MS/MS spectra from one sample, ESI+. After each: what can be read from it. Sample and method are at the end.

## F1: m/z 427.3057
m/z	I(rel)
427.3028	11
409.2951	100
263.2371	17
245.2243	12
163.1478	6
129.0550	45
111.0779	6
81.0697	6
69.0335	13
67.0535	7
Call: The ion is C24H43O6+. Estimated probability 0.99. Elutes at 457 s.
Annotated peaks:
- m/z 427.3028 C24H43O6+ (precursor)
- m/z 409.2951 C24H41O5+ (loss of H2O)
- m/z 263.2371 C18H31O+
- m/z 245.2243 C18H29+
- m/z 163.1478 C12H19+
- m/z 129.0550 C6H9O3+
- m/z 81.0697 C6H9+
- m/z 69.0335 C4H5O+
- m/z 67.0535 C5H7+

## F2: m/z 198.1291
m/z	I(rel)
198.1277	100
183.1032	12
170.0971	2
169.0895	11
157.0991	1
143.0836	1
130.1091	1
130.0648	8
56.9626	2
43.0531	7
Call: The ion is C14H16N+. Estimated probability 0.96. Elutes at 454 s.
Structure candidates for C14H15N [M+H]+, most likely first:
- 9-ethyl-1,2-dihydrocarbazole, CCn1c2c(c3ccccc31)C=CCC2 16%
- 3,3-dimethyl-4,9-dihydrocarbazole, CC1(C)C=Cc2[nH]c3ccccc3c2C1 6%
- 2-ethyl-1-methyl-4H-indeno[1,2-b]pyrrole, CCc1cc2c(n1C)-c1ccccc1C2 3%
- none of these 75%
Annotated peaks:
- m/z 198.1277 C14H16N+ (precursor)
- m/z 183.1032 C13H13N+•
- m/z 170.0971 C12H12N+ (loss of C2H4)
- m/z 130.0648 C9H8N+ (loss of C5H8)
- m/z 43.0531 C3H7+

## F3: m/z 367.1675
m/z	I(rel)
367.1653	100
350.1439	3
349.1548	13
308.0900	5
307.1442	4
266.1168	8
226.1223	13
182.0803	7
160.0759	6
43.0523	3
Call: C21H23N2O4+; most likely C21H22N2O4 as [M+H]+. No structure assigned. Estimated probability 0.92. Elutes at 453 s.
Structure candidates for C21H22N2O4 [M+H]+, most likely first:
- Speradine a, CC(=O)C1=C(O)C2C3C4C(=O)N(C)c5cccc(c54)CC3C(C)(C)N2C1=O 30%
- none of these 70%
Annotated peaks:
- m/z 367.1653 C21H23N2O4+ (precursor)
- m/z 349.1548 C21H21N2O3+ (loss of H2O)
- m/z 308.0900 C18H14NO4+ (loss of C3H9N)
- m/z 307.1442 C19H19N2O2+ (loss of C2H4O2)
- m/z 266.1168 C17H16NO2+
- m/z 226.1223 C15H16NO+
- m/z 182.0803 C9H12NO3+
- m/z 160.0759 C10H10NO+

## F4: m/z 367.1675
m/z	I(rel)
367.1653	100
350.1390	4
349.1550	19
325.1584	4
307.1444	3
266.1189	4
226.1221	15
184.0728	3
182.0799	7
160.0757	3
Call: C21H23N2O4+; most likely C21H22N2O4 as [M+H]+. No structure assigned. Estimated probability 0.94. Elutes at 448 s.
Structure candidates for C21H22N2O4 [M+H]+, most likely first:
- Speradine a, CC(=O)C1=C(O)C2C3C4C(=O)N(C)c5cccc(c54)CC3C(C)(C)N2C1=O 39%
- none of these 61%
Annotated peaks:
- m/z 367.1653 C21H23N2O4+ (precursor)
- m/z 350.1390 C21H20NO4+ (loss of NH3)
- m/z 349.1550 C21H21N2O3+ (loss of H2O)
- m/z 307.1444 C19H19N2O2+ (loss of C2H4O2)
- m/z 226.1221 C15H16NO+
- m/z 184.0728 C9H12O4+•
- m/z 182.0799 C9H12NO3+
- m/z 160.0757 C10H10NO+

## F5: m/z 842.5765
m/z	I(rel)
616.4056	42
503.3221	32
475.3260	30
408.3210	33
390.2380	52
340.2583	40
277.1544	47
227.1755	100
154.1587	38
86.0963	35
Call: C45H76N7O8+; most likely C45H75N7O8 as [M+H]+. No structure assigned. Likely class: Carboxylic acids and derivatives. Estimated probability 0.94. Elutes at 452 s.
Annotated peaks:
- m/z 616.4056 C33H54N5O6+
- m/z 408.3210 C23H42N3O3+
- m/z 340.2583 C18H34N3O3+
- m/z 277.1544 C15H21N2O3+
- m/z 227.1755 C12H23N2O2+
- m/z 154.1587 C10H20N+
- m/z 86.0963 C5H12N+

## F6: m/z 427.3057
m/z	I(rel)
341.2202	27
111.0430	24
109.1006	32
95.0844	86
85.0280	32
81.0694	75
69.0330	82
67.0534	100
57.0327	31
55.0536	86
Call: The ion is C24H43O6+. Estimated probability 0.93. Elutes at 457 s.
Structure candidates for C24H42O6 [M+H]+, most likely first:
- CCCCCC=CCC=CCCCCCCCC(=O)OCC(O)C1OCC(O)C1O 13%
- CCCCCC=CCC=CCCCCCCCC(=O)OC(CO)C1OCC(O)C1O 4%
- none of these 83%
Annotated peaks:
- m/z 111.0430 C6H7O2+
- m/z 109.1006 C8H13+
- m/z 95.0844 C7H11+
- m/z 85.0280 C4H5O2+
- m/z 81.0694 C6H9+
- m/z 69.0330 C4H5O+
- m/z 67.0534 C5H7+
- m/z 57.0327 C3H5O+
- m/z 55.0536 C4H7+

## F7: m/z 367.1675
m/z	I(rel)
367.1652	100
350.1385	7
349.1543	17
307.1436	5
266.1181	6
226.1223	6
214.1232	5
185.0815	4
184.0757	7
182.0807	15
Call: Formula C21H22N2O4 ([M+H]+), rings plus double bonds: 12. No structure assigned. Elutes at 451 s.
Annotated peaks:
- m/z 367.1652 C21H23N2O4+ (precursor)
- m/z 350.1385 C21H20NO4+ (loss of NH3)
- m/z 349.1543 C21H21N2O3+ (loss of H2O)
- m/z 307.1436 C19H19N2O2+ (loss of C2H4O2)
- m/z 266.1181 C17H16NO2+
- m/z 226.1223 C15H16NO+
- m/z 214.1232 C14H16NO+
- m/z 185.0815 C9H13O4+
- m/z 184.0757 C12H10NO+
- m/z 182.0807 C9H12NO3+

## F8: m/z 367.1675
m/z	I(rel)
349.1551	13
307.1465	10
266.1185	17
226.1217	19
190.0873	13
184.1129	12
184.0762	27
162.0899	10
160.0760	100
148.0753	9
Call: C21H23N2O4+; most likely C21H22N2O4 as [M+H]+. No structure assigned. Estimated probability 0.91. Elutes at 453 s.
Structure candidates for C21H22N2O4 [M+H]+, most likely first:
- Speradine a, CC(=O)C1=C(O)C2C3C4C(=O)N(C)c5cccc(c54)CC3C(C)(C)N2C1=O 42%
- none of these 58%
Annotated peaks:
- m/z 349.1551 C21H21N2O3+ (loss of H2O)
- m/z 266.1185 C17H16NO2+
- m/z 226.1217 C15H16NO+
- m/z 184.0762 C12H10NO+
- m/z 162.0899 C10H12NO+
- m/z 160.0760 C10H10NO+
- m/z 148.0753 C9H10NO+

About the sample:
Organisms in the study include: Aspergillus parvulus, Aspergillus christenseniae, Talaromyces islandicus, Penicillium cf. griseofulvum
MS platform: 6545 Q-TOF LC/MS
Study: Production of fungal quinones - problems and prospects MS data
